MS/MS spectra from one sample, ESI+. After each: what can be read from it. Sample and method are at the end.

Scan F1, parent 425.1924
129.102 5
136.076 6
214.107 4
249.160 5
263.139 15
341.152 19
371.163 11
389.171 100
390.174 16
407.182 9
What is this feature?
Ion C20H29N2O8+, likely [M+H]+ of C20H28N2O8; structure open. Class: Carboxylic acids and derivatives. Confidence 0.94. Observed at 1.2 min.
Candidates for C20H28N2O8 [M+H]+, with the chance of each: O=C(O)C(Cc1ccccc1)NC(=O)C1CCCN1CC(=O)C(O)C(O)C(O)CO (in silico) 0.07; O=C(O)C(Cc1ccccc1)NC(=O)C1CCCN1CC1(O)OC(CO)C(O)C1O (in silico) 0.06; something else 0.87
Assigned peaks: 407.182 C20H27N2O7+ (H2O lost); 389.171 C20H25N2O6+ (2 H2O lost); 263.139 C14H19N2O3+; 249.160 C14H21N2O2+; 214.107 C10H16NO4+; 136.076 C8H10NO+

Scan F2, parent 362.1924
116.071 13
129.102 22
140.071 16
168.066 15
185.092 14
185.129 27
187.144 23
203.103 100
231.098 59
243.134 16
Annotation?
Ion C15H28N3O7+, likely [M+H]+ of C15H27N3O7; structure open. Confidence 0.97. Observed at 1.3 min.
Assigned peaks: 243.134 C11H19N2O4+; 231.098 C9H15N2O5+; 203.103 C8H15N2O4+; 187.144 C9H19N2O2+; 185.129 C9H17N2O2+; 185.092 C8H13N2O3+; 168.066 C8H10NO3+; 140.071 C7H10NO2+; 116.071 C5H10NO2+

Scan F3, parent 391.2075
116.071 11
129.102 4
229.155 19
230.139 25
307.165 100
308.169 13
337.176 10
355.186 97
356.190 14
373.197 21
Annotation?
Tentative composition C17H31N2O8+. Confidence 0.76. Observed at 1.4 min.
Assigned peaks: 373.197 C17H29N2O7+ (H2O lost); 355.186 C17H27N2O6+ (2 H2O lost); 337.176 C17H25N2O5+ (3 H2O lost); 307.165 C16H23N2O4+ (CH8O4 lost); 230.139 C11H20NO4+; 229.155 C11H21N2O3+; 116.071 C5H10NO2+

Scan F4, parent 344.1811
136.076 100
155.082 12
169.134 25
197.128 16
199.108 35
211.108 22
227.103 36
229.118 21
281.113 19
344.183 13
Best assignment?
The ion is C15H26N3O6+. May be an in-source fragment. Confidence 0.99. Observed at 1.2 min.
Assigned peaks: 344.183 C15H26N3O6+ precursor; 281.113 C13H17N2O5+ (C2H9NO lost); 229.118 C10H17N2O4+; 227.103 C10H15N2O4+; 211.108 C10H15N2O3+; 199.108 C9H15N2O3+; 197.128 C10H17N2O2+; 169.134 C9H17N2O+; 155.082 C7H11N2O2+; 136.076 C8H10NO+

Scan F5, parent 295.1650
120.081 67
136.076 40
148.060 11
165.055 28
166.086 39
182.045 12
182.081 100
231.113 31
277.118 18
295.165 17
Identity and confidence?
Ion C15H23N2O4+, likely [M+H]+ of C15H22N2O4; structure open. Class: Carboxylic acids and derivatives. Confidence 0.95. Observed at 1.2 min.
Assigned peaks: 295.165 C15H23N2O4+ precursor; 231.113 C13H15N2O2+ (C2H8O2 lost); 182.081 C9H12NO3+; 182.045 C8H8NO4+; 166.086 C9H12NO2+; 165.055 C9H9O3+; 148.060 C5H10NO4+; 136.076 C8H10NO+

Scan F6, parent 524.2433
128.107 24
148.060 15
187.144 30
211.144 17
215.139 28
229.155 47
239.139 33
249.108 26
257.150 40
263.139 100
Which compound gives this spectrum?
Ion C21H38N3O12+, likely [M+H]+ of C21H37N3O12; structure open. Confidence 0.92. Observed at 1.4 min.
Assigned peaks: 263.139 C14H19N2O3+; 257.150 C12H21N2O4+; 249.108 C9H17N2O6+; 239.139 C12H19N2O3+; 229.155 C11H21N2O3+; 215.139 C10H19N2O3+; 211.144 C11H19N2O2+; 187.144 C9H19N2O2+; 148.060 C5H10NO4+; 128.107 C7H14NO+

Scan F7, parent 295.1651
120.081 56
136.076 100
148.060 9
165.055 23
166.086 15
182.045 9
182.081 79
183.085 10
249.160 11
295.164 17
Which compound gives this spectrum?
Ion C15H23N2O4+, likely [M+H]+ of C15H22N2O4; structure open. Class: Carboxylic acids and derivatives. Confidence 0.95. Observed at 1.4 min.
Candidates for C15H22N2O4 [M+H]+, with the chance of each: H-Leu-Tyr-OH, CC(C)CC(N)C(=O)NC(Cc1ccc(O)cc1)C(=O)O 0.08; Ile-Tyr, CCC(C)C(N)C(=O)NC(Cc1ccc(O)cc1)C(=O)O 0.07; 2-(6-aminohexanoylamino)-3-(4-hydroxyphenyl)propanoic acid, NCCCCCC(=O)NC(Cc1ccc(O)cc1)C(=O)O 0.05; something else 0.80
Assigned peaks: 295.164 C15H23N2O4+ precursor; 249.160 C14H21N2O2+ (CH2O2 lost); 182.081 C9H12NO3+; 182.045 C8H8NO4+; 166.086 C9H12NO2+; 165.055 C9H9O3+; 148.060 C5H10NO4+; 136.076 C8H10NO+

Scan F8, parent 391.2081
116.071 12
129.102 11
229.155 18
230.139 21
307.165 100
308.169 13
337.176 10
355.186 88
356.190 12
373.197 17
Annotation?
Tentative composition C17H31N2O8+. Confidence 0.76. Observed at 1.5 min.
Assigned peaks: 373.197 C17H29N2O7+ (H2O lost); 355.186 C17H27N2O6+ (2 H2O lost); 337.176 C17H25N2O5+ (3 H2O lost); 307.165 C16H23N2O4+ (CH8O4 lost); 230.139 C11H20NO4+; 229.155 C11H21N2O3+; 116.071 C5H10NO2+

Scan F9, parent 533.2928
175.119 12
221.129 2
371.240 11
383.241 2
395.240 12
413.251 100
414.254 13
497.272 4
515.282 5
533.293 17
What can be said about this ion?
No confident match or formula. Observed at 1.2 min.

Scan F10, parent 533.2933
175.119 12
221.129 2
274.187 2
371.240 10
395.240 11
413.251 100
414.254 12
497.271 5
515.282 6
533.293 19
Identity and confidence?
No confident match or formula. Observed at 1.3 min.

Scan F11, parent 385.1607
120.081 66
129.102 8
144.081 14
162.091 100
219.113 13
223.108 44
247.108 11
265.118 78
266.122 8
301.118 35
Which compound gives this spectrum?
Ion C17H25N2O8+, likely [M+H]+ of C17H24N2O8; structure open. Confidence 0.94. Observed at 1.6 min.
Assigned peaks: 301.118 C16H17N2O4+ (CH8O4 lost); 265.118 C13H17N2O4+; 247.108 C13H15N2O3+; 223.108 C11H15N2O3+; 219.113 C12H15N2O2+; 162.091 C10H12NO+; 144.081 C10H10N+

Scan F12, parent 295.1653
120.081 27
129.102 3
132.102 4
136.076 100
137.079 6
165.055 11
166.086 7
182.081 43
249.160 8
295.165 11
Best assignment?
Ion C15H23N2O4+, likely [M+H]+ of C15H22N2O4; structure open. Class: Carboxylic acids and derivatives. Confidence 0.95. Observed at 1.5 min.
Candidates for C15H22N2O4 [M+H]+, with the chance of each: H-Leu-Tyr-OH, CC(C)CC(N)C(=O)NC(Cc1ccc(O)cc1)C(=O)O 0.08; Ile-Tyr, CCC(C)C(N)C(=O)NC(Cc1ccc(O)cc1)C(=O)O 0.07; 2-(6-aminohexanoylamino)-3-(4-hydroxyphenyl)propanoic acid, NCCCCCC(=O)NC(Cc1ccc(O)cc1)C(=O)O 0.05; something else 0.80
Assigned peaks: 295.165 C15H23N2O4+ precursor; 249.160 C14H21N2O2+ (CH2O2 lost); 182.081 C9H12NO3+; 166.086 C9H12NO2+; 165.055 C9H9O3+; 136.076 C8H10NO+

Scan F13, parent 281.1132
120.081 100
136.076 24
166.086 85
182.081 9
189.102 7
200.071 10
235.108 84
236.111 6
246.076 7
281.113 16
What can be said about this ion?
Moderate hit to Asp-Phe, NC(CC(=O)O)C(=O)NC(Cc1ccccc1)C(=O)O; C13H16N2O5 as [M+H]+. The formula is firmer than the structure. (Organic acids and derivatives / Carboxylic acids and derivatives). Observed at 1.3 min.
Assigned peaks: 281.113 C13H17N2O5+ precursor; 246.076 C13H12NO4+ (H2O + NH3 lost); 235.108 C12H15N2O3+ (CH2O2 lost); 200.071 C12H10NO2+ (CH7NO3 lost); 189.102 C11H13N2O+ (C2H4O4 lost); 166.086 C9H12NO2+

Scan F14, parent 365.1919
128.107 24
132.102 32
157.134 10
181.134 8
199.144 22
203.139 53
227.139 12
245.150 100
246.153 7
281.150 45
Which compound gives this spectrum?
Ion C15H29N2O8+, likely [M+H]+ of C15H28N2O8; structure open. Confidence 0.90. Observed at 1.2 min.
Assigned peaks: 281.150 C14H21N2O4+ (CH8O4 lost); 245.150 C11H21N2O4+; 227.139 C11H19N2O3+; 203.139 C9H19N2O3+; 199.144 C10H19N2O2+; 181.134 C10H17N2O+; 157.134 C8H17N2O+; 132.102 C6H14NO2+; 128.107 C7H14NO+

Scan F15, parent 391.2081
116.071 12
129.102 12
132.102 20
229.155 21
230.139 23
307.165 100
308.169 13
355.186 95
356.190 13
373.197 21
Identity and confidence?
Tentative composition C17H31N2O8+. Confidence 0.76. Observed at 1.2 min.
Assigned peaks: 373.197 C17H29N2O7+ (H2O lost); 355.186 C17H27N2O6+ (2 H2O lost); 307.165 C16H23N2O4+ (CH8O4 lost); 230.139 C11H20NO4+; 229.155 C11H21N2O3+; 132.102 C6H14NO2+; 116.071 C5H10NO2+

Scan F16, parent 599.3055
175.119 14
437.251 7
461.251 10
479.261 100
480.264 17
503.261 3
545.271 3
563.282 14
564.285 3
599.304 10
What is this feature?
No confident match or formula. Observed at 1.4 min.

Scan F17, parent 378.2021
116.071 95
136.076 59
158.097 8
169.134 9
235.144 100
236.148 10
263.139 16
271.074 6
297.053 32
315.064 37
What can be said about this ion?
Ion C19H28N3O5+, likely [M+H]+ of C19H27N3O5; structure open. Class: Carboxylic acids and derivatives. Confidence 0.99. Observed at 1.5 min.
Candidates for C19H27N3O5 [M+H]+, with the chance of each: Tyr-Val-Pro, CC(C)C(NC(=O)C(N)Cc1ccc(O)cc1)C(=O)N1CCCC1C(=O)O 0.47; Val-Tyr-Pro, CC(C)C(N)C(=O)NC(Cc1ccc(O)cc1)C(=O)N1CCCC1C(=O)O 0.12; something else 0.41
Assigned peaks: 263.139 C14H19N2O3+; 235.144 C13H19N2O2+; 169.134 C9H17N2O+; 158.097 C11H12N+; 136.076 C8H10NO+; 116.071 C5H10NO2+

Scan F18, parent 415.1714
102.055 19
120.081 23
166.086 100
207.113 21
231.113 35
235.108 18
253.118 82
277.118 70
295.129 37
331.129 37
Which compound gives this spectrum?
Ion C18H27N2O9+, likely [M+H]+ of C18H26N2O9; structure open. Class: Carboxylic acids and derivatives. Confidence 0.98. Observed at 1.6 min.
Assigned peaks: 331.129 C17H19N2O5+ (CH8O4 lost); 295.129 C14H19N2O5+; 277.118 C14H17N2O4+; 253.118 C12H17N2O4+; 235.108 C12H15N2O3+; 231.113 C13H15N2O2+; 207.113 C11H15N2O2+; 166.086 C9H12NO2+; 102.055 C4H8NO2+

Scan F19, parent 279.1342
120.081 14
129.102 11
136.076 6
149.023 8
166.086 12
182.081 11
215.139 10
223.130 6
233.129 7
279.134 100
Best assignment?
Ion C14H19N2O4+, likely [M+H]+ of C14H18N2O4; structure open. Class: Carboxylic acids and derivatives. Confidence 0.90. Observed at 1.3 min.
Assigned peaks: 279.134 C14H19N2O4+ precursor; 233.129 C13H17N2O2+ (CH2O2 lost); 182.081 C9H12NO3+ (C5H7NO lost); 166.086 C9H12NO2+; 149.023 C8H5O3+; 136.076 C8H10NO+

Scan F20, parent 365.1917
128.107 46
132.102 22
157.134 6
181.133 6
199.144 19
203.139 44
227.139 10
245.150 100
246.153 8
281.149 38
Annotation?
Ion C15H29N2O8+, likely [M+H]+ of C15H28N2O8; structure open. Confidence 0.90. Observed at 1.3 min.
Assigned peaks: 281.149 C14H21N2O4+ (CH8O4 lost); 245.150 C11H21N2O4+; 227.139 C11H19N2O3+; 203.139 C9H19N2O3+; 199.144 C10H19N2O2+; 181.133 C10H17N2O+; 157.134 C8H17N2O+; 132.102 C6H14NO2+; 128.107 C7H14NO+

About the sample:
Organism: Roseateles sp. YR242
Instrument: Q Exactive
Method: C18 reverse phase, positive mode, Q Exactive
Medium: R2A
Extract: methanol-water (1:1)
Strain: Roseateles sp. YR242
Material: culture supernatant
Data set: Populus trees 153 microbial isolates
Tags: Populus tree, Plant-microbiome
